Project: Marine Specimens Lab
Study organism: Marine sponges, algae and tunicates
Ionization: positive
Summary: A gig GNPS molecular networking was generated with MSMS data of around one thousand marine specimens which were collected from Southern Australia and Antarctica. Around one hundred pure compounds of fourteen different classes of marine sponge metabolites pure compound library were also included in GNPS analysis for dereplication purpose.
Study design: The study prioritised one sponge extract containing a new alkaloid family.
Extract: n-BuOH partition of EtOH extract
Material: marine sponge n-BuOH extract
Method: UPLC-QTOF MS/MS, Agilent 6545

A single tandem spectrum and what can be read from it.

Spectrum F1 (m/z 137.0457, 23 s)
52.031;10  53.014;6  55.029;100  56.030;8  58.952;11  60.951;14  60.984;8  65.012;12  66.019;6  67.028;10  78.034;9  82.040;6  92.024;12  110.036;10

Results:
F1 (137.0457): Likely formula C5H4N4O ([M+H]+, ion C5H5N4O+).
Peak assignments: 53.014 = C2HN2+ (C3H4N2O lost); 55.029 = C2H3N2+ (C3H2N2O lost); 65.012 = C3HN2+ (C2H4N2O lost); 67.028 = C3H3N2+ (C2H2N2O lost); 82.040 = C3H4N3+ (C2HNO lost); 92.024 = C4H2N3+ (CH3NO lost); 110.036 = C4H4N3O+ (HCN lost)
Ranked candidates for C5H4N4O [M+H]+: 0.10 8H-purin-2-ol, Oc1ncc2c(n1)=NCN=2; 0.04 Hypoxanthine, Oc1ncnc2nc[nH]c12; 0.04 Allopurinol, Oc1ncnc2n[nH]cc12; 0.82 none of these
